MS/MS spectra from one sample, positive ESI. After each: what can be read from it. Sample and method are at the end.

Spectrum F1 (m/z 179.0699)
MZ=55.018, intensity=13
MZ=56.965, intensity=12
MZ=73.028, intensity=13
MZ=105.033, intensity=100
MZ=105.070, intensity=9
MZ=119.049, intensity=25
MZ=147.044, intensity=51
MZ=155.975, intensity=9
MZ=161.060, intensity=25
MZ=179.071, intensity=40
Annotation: C10H11O3+; most likely C10H10O3 as [M+H]+. No structure assigned. Confidence 0.81. Elutes at 66 s.
Peak assignments: 55.018 C3H3O+ | 73.028 C3H5O2+ | 105.033 C7H5O+ loss of C3H6O2 | 105.070 C8H9+ loss of C2H2O3 | 119.049 C8H7O+ loss of C2H4O2 | 147.044 C9H7O2+ loss of CH4O | 161.060 C10H9O2+ loss of H2O | 179.071 precursor

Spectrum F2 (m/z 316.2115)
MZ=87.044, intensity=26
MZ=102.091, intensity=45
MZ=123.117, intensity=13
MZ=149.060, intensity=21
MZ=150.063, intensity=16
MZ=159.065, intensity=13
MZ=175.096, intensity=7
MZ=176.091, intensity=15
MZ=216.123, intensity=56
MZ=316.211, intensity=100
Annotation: C16H30NO5+; most likely C16H29NO5 as [M+H]+. No structure assigned. Confidence 0.97. Elutes at 67 s.
Peak assignments: 87.044 C4H7O2+ | 102.091 C5H12NO+ | 123.117 C9H15+ | 149.060 C9H9O2+ | 159.065 C7H11O4+ | 175.096 C8H15O4+ | 176.091 C7H14NO4+ | 216.123 C10H18NO4+ | 316.211 precursor
Chance of each structure for C16H29NO5 [M+H]+: COC(=O)CCC(=O)OCCN1C(C)(C)CC(O)CC1(C)C 0.49 | C=C(CC(=O)OC)OOCCN1C(C)(C)CC(O)CC1(C)C 0.06 | COC(=O)CCC(=O)OCCN1C(C)(C)CCC(O)C1(C)C 0.03 | none of these 0.42

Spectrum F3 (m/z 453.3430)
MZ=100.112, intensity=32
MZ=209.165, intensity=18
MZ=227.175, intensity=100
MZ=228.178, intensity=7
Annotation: The ion is C24H45N4O4+. Confidence 0.91. Elutes at 73 s.
Peak assignments: 100.112 C6H14N+ | 209.165 C12H21N2O+ | 227.175 C12H23N2O2+

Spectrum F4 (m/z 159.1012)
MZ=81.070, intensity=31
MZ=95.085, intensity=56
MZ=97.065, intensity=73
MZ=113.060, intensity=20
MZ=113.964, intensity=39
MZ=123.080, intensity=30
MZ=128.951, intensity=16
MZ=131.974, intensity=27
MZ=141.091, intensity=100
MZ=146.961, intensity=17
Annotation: C8H15O3+; most likely C8H14O3 as [M+H]+. No structure assigned. Confidence 0.95. Elutes at 76 s.
Peak assignments: 81.070 C6H9+ loss of C2H6O3 | 95.085 C7H11+ loss of CH2O2 + H2O | 97.065 C6H9O+ loss of C2H6O2 | 113.060 C6H9O2+ loss of C2H6O | 123.080 C8H11O+ loss of 2 H2O | 141.091 C8H13O2+ loss of H2O

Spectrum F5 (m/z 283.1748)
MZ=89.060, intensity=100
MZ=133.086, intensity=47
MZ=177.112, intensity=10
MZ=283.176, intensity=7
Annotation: C12H26O7, seen as [M+H]+. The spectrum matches Hexaethylene glycol, O(CCO)CCOCCOCCOCCOCCO (MSI level 2). Compound class: Organic oxygen compounds > Organooxygen compounds. Elutes at 83 s.
Peak assignments: 89.060 C4H9O2+ from *CCOCCO | 133.086 C6H13O3+ from *CCOCCOCCO | 177.112 C8H17O4+ from *CCOCCOCCOCCO | 283.176 precursor

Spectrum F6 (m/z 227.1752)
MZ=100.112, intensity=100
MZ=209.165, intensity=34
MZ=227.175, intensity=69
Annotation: The ion is C12H23N2O2+. Confidence 1.00. Elutes at 84 s.
Peak assignments: 100.112 C6H14N+ | 209.165 C12H21N2O+ loss of H2O | 227.175 precursor

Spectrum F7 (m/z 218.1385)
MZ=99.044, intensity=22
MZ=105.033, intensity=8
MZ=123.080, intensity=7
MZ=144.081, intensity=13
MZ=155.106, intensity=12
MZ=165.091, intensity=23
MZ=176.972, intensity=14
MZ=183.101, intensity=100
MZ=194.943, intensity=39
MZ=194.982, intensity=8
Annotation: C10H20NO4+; most likely C10H16O4 as [M+NH4]+. No structure assigned. Confidence 0.99. Elutes at 90 s.
Peak assignments: 99.044 C5H7O2+ | 105.033 C7H5O+ | 123.080 C8H11O+ loss of C2H9NO3 | 155.106 C9H15O2+ loss of CH5NO2 | 165.091 C10H13O2+ loss of 2 H2O + NH3 | 183.101 C10H15O3+ loss of H2O + NH3

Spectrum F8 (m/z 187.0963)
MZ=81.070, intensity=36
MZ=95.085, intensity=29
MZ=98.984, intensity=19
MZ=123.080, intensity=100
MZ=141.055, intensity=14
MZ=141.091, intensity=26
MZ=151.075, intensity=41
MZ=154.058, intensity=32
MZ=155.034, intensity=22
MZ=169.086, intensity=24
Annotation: The ion is C9H15O4+. Confidence 1.00. Elutes at 98 s.
Peak assignments: 81.070 C6H9+ | 95.085 C7H11+ loss of C2H4O4 | 123.080 C8H11O+ loss of CH2O2 + H2O | 141.055 C7H9O3+ loss of C2H6O | 141.091 C8H13O2+ loss of CH2O2 | 151.075 C9H11O2+ loss of 2 H2O | 169.086 C9H13O3+ loss of H2O

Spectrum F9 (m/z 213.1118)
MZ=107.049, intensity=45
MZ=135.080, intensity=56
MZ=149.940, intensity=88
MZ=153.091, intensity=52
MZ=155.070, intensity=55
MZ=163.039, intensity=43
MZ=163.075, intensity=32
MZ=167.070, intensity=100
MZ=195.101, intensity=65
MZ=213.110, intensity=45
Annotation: C11H17O4+; most likely C11H16O4 as [M+H]+. No structure assigned. Confidence 0.97. Elutes at 102 s.
Peak assignments: 107.049 C7H7O+ | 135.080 C9H11O+ loss of C2H6O3 | 153.091 C9H13O2+ loss of C2H4O2 | 155.070 C8H11O3+ loss of C3H6O | 163.075 C10H11O2+ loss of CH6O2 | 167.070 C9H11O3+ loss of C2H6O | 195.101 C11H15O3+ loss of H2O | 213.110 precursor

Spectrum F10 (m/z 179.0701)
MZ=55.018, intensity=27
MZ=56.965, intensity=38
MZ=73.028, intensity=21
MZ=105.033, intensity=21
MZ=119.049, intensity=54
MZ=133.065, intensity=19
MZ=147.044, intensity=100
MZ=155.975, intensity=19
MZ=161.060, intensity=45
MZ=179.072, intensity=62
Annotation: C10H11O3+; most likely C10H10O3 as [M+H]+. No structure assigned. Confidence 0.96. Elutes at 102 s.
Peak assignments: 55.018 C3H3O+ | 73.028 C3H5O2+ | 105.033 C7H5O+ loss of C3H6O2 | 119.049 C8H7O+ loss of C2H4O2 | 133.065 C9H9O+ loss of CH2O2 | 147.044 C9H7O2+ loss of CH4O | 161.060 C10H9O2+ loss of H2O | 179.072 precursor
Chance of each structure for C10H10O3 [M+H]+: Coniferyl aldehyde, COc1cc(C=CC=O)ccc1O 0.22 | 3-(3-hydroxy-4-methoxyphenyl)prop-2-enal, COc1ccc(C=CC=O)cc1O 0.06 | Methyl 4-hydroxycinnamate, COC(=O)C=Cc1ccc(O)cc1 0.03 | none of these 0.69

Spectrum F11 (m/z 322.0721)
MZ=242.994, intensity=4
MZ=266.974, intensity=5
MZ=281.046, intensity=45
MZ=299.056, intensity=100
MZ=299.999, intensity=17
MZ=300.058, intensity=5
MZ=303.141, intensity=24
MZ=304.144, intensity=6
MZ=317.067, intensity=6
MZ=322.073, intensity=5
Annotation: No confident match or formula. Elutes at 102 s.

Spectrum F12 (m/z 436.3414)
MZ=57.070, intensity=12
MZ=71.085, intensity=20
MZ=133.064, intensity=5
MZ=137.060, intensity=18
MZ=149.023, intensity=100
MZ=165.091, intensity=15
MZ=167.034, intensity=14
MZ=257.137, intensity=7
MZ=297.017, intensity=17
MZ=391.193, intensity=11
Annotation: The ion is C26H46NO4+. Class: Benzene and substituted derivatives. Confidence 0.99. Elutes at 107 s.
Peak assignments: 57.070 C4H9+ | 71.085 C5H11+ | 133.064 C9H9O+ | 137.060 C8H9O2+ | 149.023 C8H5O3+ | 165.091 C10H13O2+ | 167.034 C8H7O4+

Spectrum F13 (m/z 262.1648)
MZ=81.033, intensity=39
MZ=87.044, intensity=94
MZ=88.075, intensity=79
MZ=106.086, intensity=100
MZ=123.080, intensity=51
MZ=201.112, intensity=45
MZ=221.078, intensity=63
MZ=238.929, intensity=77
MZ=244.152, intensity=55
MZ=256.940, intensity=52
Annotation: The ion is C12H24NO5+. Confidence 1.00. Elutes at 108 s.
Peak assignments: 81.033 C5H5O+ | 87.044 C4H7O2+ | 123.080 C8H11O+ | 201.112 C10H17O4+ loss of C2H7NO

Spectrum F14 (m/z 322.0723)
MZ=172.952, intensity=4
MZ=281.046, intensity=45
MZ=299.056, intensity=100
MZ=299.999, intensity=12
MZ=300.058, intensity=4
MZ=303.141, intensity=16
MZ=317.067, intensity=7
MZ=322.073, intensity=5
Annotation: Not annotated. Elutes at 114 s.

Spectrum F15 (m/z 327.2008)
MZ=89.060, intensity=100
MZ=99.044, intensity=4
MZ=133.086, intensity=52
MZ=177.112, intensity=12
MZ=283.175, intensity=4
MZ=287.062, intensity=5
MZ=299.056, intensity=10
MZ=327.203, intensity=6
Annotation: heptaethylene glycol, OCCOCCOCCOCCOCCOCCOCCO; C14H30O8, [M+H]+. No standard was run. Class: Organooxygen compounds. Confidence 0.96. Elutes at 122 s.
Peak assignments: 89.060 C4H9O2+ from *CCOCCO | 99.044 C5H7O2+ | 133.086 C6H13O3+ from *CCOCCOCCO | 177.112 C8H17O4+ from *CCOCCOCCOCCO | 283.175 C12H27O7+ loss of C2H4O | 327.203 precursor
Chance of each structure for C14H30O8 [M+H]+: heptaethylene glycol, OCCOCCOCCOCCOCCOCCOCCO 0.96 | none of these 0.04

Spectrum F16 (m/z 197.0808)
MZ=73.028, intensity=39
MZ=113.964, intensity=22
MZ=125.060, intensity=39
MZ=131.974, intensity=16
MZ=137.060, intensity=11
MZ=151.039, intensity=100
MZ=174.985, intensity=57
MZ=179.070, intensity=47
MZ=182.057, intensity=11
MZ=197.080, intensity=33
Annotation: C10H13O4+; most likely C10H12O4 as [M+H]+. No structure assigned. Class: Organooxygen compounds. Confidence 0.99. Elutes at 122 s.
Peak assignments: 73.028 C3H5O2+ | 125.060 C7H9O2+ loss of C3H4O2 | 137.060 C8H9O2+ loss of C2H4O2 | 151.039 C8H7O3+ loss of C2H6O | 179.070 C10H11O3+ loss of H2O | 182.057 C9H10O4+• | 197.080 precursor
Chance of each structure for C10H12O4 [M+H]+: beta-Hydroxypropiovanillone, COc1cc(C(=O)CCO)ccc1O 0.20 | none of these 0.80

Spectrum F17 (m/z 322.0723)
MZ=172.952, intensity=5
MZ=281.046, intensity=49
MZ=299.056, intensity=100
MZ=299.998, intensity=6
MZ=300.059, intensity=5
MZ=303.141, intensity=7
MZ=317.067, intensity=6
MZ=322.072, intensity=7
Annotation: No confident match or formula. Elutes at 125 s.

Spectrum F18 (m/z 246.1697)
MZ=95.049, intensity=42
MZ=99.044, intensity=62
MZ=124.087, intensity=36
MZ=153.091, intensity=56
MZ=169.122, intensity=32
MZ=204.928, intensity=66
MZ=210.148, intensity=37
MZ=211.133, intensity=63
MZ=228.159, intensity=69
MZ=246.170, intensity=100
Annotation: The ion is C12H24NO4+. Confidence 1.00. Elutes at 126 s.
Peak assignments: 95.049 C6H7O+ | 99.044 C5H7O2+ | 153.091 C9H13O2+ loss of C3H11NO2 | 169.122 C10H17O2+ loss of C2H7NO2 | 210.148 C12H20NO2+ loss of 2 H2O | 211.133 C12H19O3+ loss of H2O + NH3 | 228.159 C12H22NO3+ loss of H2O | 246.170 precursor

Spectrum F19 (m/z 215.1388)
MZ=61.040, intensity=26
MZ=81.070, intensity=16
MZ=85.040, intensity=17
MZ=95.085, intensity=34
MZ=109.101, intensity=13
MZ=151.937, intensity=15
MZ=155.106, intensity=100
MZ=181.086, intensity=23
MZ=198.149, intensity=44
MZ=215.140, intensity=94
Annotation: C10H19N2O3+; most likely C10H18N2O3 as [M+H]+. No structure assigned. Confidence 0.90. Elutes at 127 s.
Peak assignments: 81.070 C6H9+ | 85.040 C3H5N2O+ | 95.085 C7H11+ | 109.101 C8H13+ | 155.106 C9H15O2+ loss of CH4N2O | 215.140 precursor
Chance of each structure for C10H18N2O3 [M+H]+: Dethiobiotin, CC1NC(=O)NC1CCCCCC(=O)O 0.15 | none of these 0.85

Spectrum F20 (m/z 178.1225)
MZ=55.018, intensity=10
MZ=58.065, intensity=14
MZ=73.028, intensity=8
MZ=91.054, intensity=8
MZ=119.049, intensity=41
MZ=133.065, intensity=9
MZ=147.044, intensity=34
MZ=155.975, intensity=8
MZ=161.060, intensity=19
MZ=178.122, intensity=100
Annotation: The ion is C11H16NO+. Confidence 0.94. Elutes at 128 s.
Peak assignments: 55.018 C3H3O+ | 58.065 C3H8N+ | 91.054 C7H7+ loss of C4H9NO | 119.049 C8H7O+ loss of C3H9N | 133.065 C9H9O+ loss of C2H7N | 178.122 precursor
Chance of each structure for C11H16NO [M]+: trimethyl(phenacyl)azanium, C[N+](C)(C)CC(=O)c1ccccc1 0.33 | none of these 0.67

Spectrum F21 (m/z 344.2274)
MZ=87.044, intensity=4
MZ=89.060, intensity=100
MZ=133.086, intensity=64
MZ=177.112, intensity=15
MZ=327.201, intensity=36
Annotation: heptaethylene glycol, OCCOCCOCCOCCOCCOCCOCCO; C14H30O8, [M+NH4]+. No standard was run. Class: Organooxygen compounds. Confidence 0.96. Elutes at 128 s.
Peak assignments: 87.044 C4H7O2+ | 89.060 C4H9O2+ from *CCOCCO | 133.086 C6H13O3+ from *CCOCCOCCO | 177.112 C8H17O4+ from *CCOCCOCCOCCO | 327.201 C14H31O8+ loss of NH3
Chance of each structure for C14H30O8 [M+NH4]+: heptaethylene glycol, OCCOCCOCCOCCOCCOCCOCCO 0.96 | none of these 0.04

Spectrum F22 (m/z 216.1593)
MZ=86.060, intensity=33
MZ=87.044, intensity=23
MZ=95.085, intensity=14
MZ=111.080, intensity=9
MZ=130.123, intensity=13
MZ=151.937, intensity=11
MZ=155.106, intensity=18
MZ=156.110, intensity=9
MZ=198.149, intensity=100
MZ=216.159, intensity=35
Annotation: C11H22NO3+; most likely C11H21NO3 as [M+H]+. No structure assigned. Confidence 0.91. Elutes at 133 s.
Peak assignments: 86.060 C4H8NO+ | 87.044 C4H7O2+ | 95.085 C7H11+ | 111.080 C7H11O+ | 130.123 C7H16NO+ loss of C4H6O2 | 155.106 C9H15O2+ loss of C2H7NO | 198.149 C11H20NO2+ loss of H2O | 216.159 precursor

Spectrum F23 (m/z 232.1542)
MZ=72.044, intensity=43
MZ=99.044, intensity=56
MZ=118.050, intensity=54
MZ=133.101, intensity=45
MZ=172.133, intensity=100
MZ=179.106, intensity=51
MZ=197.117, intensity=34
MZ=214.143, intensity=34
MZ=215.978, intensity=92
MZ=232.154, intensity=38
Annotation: The ion is C11H22NO4+. Confidence 0.99. Elutes at 136 s.
Peak assignments: 99.044 C5H7O2+ | 133.101 C10H13+ loss of CH9NO4 | 172.133 C9H18NO2+ loss of C2H4O2 | 179.106 C11H15O2+ loss of 2 H2O + NH3 | 197.117 C11H17O3+ loss of H2O + NH3 | 214.143 C11H20NO3+ loss of H2O | 232.154 precursor

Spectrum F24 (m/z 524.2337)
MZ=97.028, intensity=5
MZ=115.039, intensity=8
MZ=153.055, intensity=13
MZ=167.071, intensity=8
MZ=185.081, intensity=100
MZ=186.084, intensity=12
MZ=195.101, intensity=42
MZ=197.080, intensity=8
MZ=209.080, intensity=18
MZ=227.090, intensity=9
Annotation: C22H38NO13+; most likely C22H34O13 as [M+NH4]+. No structure assigned. Class: Organooxygen compounds. Confidence 0.99. Elutes at 137 s.
Peak assignments: 97.028 C5H5O2+ | 115.039 C5H7O3+ | 153.055 C8H9O3+ | 167.071 C9H11O3+ | 185.081 C9H13O4+ | 195.101 C11H15O3+ | 197.080 C10H13O4+ | 209.080 C11H13O4+

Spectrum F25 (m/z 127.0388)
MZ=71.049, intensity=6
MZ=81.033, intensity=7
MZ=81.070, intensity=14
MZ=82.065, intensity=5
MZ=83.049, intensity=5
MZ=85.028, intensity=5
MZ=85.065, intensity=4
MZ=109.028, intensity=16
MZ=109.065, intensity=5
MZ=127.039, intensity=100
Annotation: The ion is C6H7O3+. Confidence 1.00. Elutes at 137 s.
Peak assignments: 71.049 C4H7O+ loss of C2O2 | 81.033 C5H5O+ loss of CH2O2 | 83.049 C5H7O+ loss of CO2 | 85.028 C4H5O2+ loss of C2H2O | 109.028 C6H5O2+ loss of H2O | 127.039 precursor

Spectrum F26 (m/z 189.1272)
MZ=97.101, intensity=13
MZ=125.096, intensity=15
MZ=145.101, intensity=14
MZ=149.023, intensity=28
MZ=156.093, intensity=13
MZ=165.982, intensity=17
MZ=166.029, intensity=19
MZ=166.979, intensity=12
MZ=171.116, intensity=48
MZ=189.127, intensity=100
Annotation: The ion is C13H17O+. Confidence 0.99. Elutes at 138 s.
Peak assignments: 97.101 C7H13+ loss of C6H4O | 125.096 C8H13O+ loss of C5H4 | 145.101 C11H13+ loss of C2H4O | 156.093 C12H12+• | 171.116 C13H15+ loss of H2O | 189.127 precursor

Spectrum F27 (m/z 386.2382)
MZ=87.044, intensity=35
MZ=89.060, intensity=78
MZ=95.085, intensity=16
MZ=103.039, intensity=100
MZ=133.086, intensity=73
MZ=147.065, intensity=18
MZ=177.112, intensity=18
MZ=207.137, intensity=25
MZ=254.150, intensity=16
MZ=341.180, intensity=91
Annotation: C16H36NO9+; most likely C16H32O9 as [M+NH4]+. No structure assigned. Confidence 0.95. Elutes at 142 s.
Peak assignments: 87.044 C4H7O2+ | 89.060 C4H9O2+ | 95.085 C7H11+ | 103.039 C4H7O3+ | 133.086 C6H13O3+ | 147.065 C6H11O4+ | 177.112 C8H17O4+ | 207.137 C13H19O2+ | 341.180 C14H29O9+ loss of C2H7N
Chance of each structure for C16H32O9 [M+NH4]+: CCOC(=O)COCCOCCOCCOCCOCCOCCO 0.14 | none of these 0.86

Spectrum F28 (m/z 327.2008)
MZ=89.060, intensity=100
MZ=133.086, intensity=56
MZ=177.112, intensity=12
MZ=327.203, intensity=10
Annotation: heptaethylene glycol, OCCOCCOCCOCCOCCOCCOCCO; C14H30O8, [M+H]+. No standard was run. Class: Organooxygen compounds. Confidence 0.98. Elutes at 145 s.
Peak assignments: 89.060 C4H9O2+ from *CCOCCO | 133.086 C6H13O3+ from *CCOCCOCCO | 177.112 C8H17O4+ from *CCOCCOCCOCCO | 327.203 precursor
Chance of each structure for C14H30O8 [M+H]+: heptaethylene glycol, OCCOCCOCCOCCOCCOCCOCCO 0.98 | none of these 0.02

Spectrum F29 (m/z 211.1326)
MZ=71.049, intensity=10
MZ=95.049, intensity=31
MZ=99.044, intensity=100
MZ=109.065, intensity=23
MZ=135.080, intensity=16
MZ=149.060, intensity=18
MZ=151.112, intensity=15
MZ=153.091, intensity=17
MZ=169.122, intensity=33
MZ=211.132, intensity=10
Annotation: The ion is C12H19O3+. Confidence 1.00. Elutes at 146 s.
Peak assignments: 71.049 C4H7O+ | 95.049 C6H7O+ | 99.044 C5H7O2+ | 109.065 C7H9O+ | 135.080 C9H11O+ loss of C3H8O2 | 149.060 C9H9O2+ loss of C3H10O | 151.112 C10H15O+ loss of C2H4O2 | 153.091 C9H13O2+ loss of C3H6O | 169.122 C10H17O2+ loss of C2H2O | 211.132 precursor

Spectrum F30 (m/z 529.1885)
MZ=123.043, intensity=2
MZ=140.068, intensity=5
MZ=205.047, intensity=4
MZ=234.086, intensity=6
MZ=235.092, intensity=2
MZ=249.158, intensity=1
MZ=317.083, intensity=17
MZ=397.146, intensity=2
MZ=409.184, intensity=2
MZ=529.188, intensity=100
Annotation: C22H34NaO13+; most likely C22H34O13 as [M+Na]+. No structure assigned. Confidence 0.91. Elutes at 147 s.
Peak assignments: 123.043 C7H7O2+ | 205.047 C9H10NaO4+ | 234.086 C11H15NaO4+• | 317.083 C11H18NaO9+ | 397.146 C17H26NaO9+ | 529.188 precursor

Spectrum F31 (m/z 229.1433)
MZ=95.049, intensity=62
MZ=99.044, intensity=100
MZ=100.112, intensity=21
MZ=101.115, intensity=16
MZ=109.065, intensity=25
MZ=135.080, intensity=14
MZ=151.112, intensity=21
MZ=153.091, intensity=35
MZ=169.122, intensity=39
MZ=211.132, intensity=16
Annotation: C12H21O4+; most likely C12H20O4 as [M+H]+. No structure assigned. Confidence 0.96. Elutes at 147 s.
Peak assignments: 95.049 C6H7O+ | 99.044 C5H7O2+ | 109.065 C7H9O+ | 135.080 C9H11O+ loss of C3H10O3 | 151.112 C10H15O+ loss of C2H6O3 | 153.091 C9H13O2+ loss of C3H8O2 | 169.122 C10H17O2+ loss of C2H4O2 | 211.132 C12H19O3+ loss of H2O

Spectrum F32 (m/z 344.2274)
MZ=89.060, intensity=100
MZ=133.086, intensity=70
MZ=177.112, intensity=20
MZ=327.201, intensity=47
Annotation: heptaethylene glycol, OCCOCCOCCOCCOCCOCCOCCO; C14H30O8, [M+NH4]+. No standard was run. Class: Organooxygen compounds. Confidence 0.96. Elutes at 150 s.
Peak assignments: 89.060 C4H9O2+ from *CCOCCO | 133.086 C6H13O3+ from *CCOCCOCCO | 177.112 C8H17O4+ from *CCOCCOCCOCCO | 327.201 C14H31O8+ loss of NH3
Chance of each structure for C14H30O8 [M+NH4]+: heptaethylene glycol, OCCOCCOCCOCCOCCOCCOCCO 0.96 | none of these 0.04

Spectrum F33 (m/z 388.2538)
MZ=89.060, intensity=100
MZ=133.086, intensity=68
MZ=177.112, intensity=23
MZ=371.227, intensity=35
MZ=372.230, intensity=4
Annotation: Octaethylene glycol, OCCOCCOCCOCCOCCOCCOCCOCCO; C16H34O9, [M+NH4]+. No standard was run. Class: Organooxygen compounds. Confidence 0.91. Elutes at 153 s.
Peak assignments: 89.060 C4H9O2+ from *CCOCCO | 133.086 C6H13O3+ from *CCOCCOCCO | 177.112 C8H17O4+ from *CCOCCOCCOCCO | 371.227 C16H35O9+ loss of NH3
Chance of each structure for C16H34O9 [M+NH4]+: Octaethylene glycol, OCCOCCOCCOCCOCCOCCOCCOCCO 0.91 | none of these 0.09

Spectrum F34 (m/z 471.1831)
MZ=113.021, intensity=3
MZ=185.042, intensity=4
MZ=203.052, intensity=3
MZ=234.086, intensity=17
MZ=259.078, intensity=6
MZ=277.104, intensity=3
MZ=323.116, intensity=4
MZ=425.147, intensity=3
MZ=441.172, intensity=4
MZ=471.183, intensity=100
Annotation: C20H32NaO11+; most likely C20H32O11 as [M+Na]+. No structure assigned. Class: Benzene and substituted derivatives. Confidence 0.96. Elutes at 154 s.
Peak assignments: 113.021 C3H6NaO3+ | 185.042 C6H10NaO5+ | 203.052 C6H12NaO6+ | 234.086 C11H15NaO4+• | 259.078 C9H16NaO7+ | 277.104 C13H18NaO5+ | 441.172 C19H30NaO10+ loss of CH2O | 471.183 precursor
Chance of each structure for C20H32O11 [M+Na]+: COc1cc(CCCO)cc(OC)c1OC(CO)COC1OC(CO)C(O)C(O)C1O (in silico) 0.19 | COc1cc(OC(CO)COC2OC(CO)C(O)C(O)C2O)c(OC)cc1CCCO 0.13 | none of these 0.68

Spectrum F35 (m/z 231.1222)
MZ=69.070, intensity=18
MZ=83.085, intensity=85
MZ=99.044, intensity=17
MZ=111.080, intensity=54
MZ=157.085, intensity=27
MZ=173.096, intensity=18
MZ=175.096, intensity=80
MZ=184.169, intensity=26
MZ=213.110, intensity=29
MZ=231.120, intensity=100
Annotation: No confident match or formula. Elutes at 158 s.

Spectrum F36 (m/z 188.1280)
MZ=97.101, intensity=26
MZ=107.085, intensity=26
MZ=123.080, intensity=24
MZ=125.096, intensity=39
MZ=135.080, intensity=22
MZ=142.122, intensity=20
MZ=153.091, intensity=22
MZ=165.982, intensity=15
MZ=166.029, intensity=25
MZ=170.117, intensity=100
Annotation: C9H18NO3+; most likely C9H17NO3 as [M+H]+. No structure assigned. Class: Fatty Acyls. Confidence 0.93. Elutes at 158 s.
Peak assignments: 97.101 C7H13+ loss of C2H5NO3 | 107.085 C8H11+ loss of CH7NO3 | 123.080 C8H11O+ loss of CH7NO2 | 125.096 C8H13O+ loss of CH5NO2 | 135.080 C9H11O+ loss of 2 H2O + NH3 | 142.122 C8H16NO+ loss of CH2O2 | 153.091 C9H13O2+ loss of H2O + NH3 | 170.117 C9H16NO2+ loss of H2O
Chance of each structure for C9H17NO3 [M+H]+: 9-amino-9-oxononanoic acid, NC(=O)CCCCCCCC(=O)O 0.52 | 8-amino-7-oxononanoic acid, CC(N)C(=O)CCCCCC(=O)O 0.07 | 8-amino-2-methyl-8-oxooctanoic acid, CC(CCCCCC(N)=O)C(=O)O 0.05 | none of these 0.36

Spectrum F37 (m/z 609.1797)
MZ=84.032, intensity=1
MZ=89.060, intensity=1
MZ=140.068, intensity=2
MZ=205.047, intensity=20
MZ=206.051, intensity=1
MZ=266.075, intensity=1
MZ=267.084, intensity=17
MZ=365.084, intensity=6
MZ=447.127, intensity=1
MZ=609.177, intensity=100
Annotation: C26H34NaO15+; most likely C26H34O15 as [M+Na]+. No structure assigned. Class: Tannins. Confidence 0.95. Elutes at 159 s.
Peak assignments: 89.060 C4H9O2+ | 205.047 C9H10NaO4+ | 267.084 C11H16NaO6+ | 365.084 C15H18NaO9+ | 609.177 precursor
Chance of each structure for C26H34O15 [M+Na]+: COc1cc(C(=O)OCC2OC(OC(CO)C(O)c3cc(OC)c(O)c(OC)c3)C(O)C(O)C2O)cc(OC)c1O 0.22 | COc1cc(C(=O)OCC2OC(Oc3c(OC)cc(C(O)C(O)CO)cc3OC)C(O)C(O)C2O)cc(OC)c1O (in silico) 0.15 | none of these 0.63

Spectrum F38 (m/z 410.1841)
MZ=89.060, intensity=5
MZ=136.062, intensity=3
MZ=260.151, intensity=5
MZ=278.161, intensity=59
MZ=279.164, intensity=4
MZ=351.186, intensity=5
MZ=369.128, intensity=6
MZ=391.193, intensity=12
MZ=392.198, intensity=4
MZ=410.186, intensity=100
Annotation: Unassigned. Elutes at 159 s.

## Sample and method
Source given for the study: built environment
MS platform: Q Exactive
Method: C18 positive ESI Q Exactive Plus
Extract: 50% ethanol
Setting: office building
Material: vinyl surface swab
Surface location: floor_addIfOfficeOrLab
Project: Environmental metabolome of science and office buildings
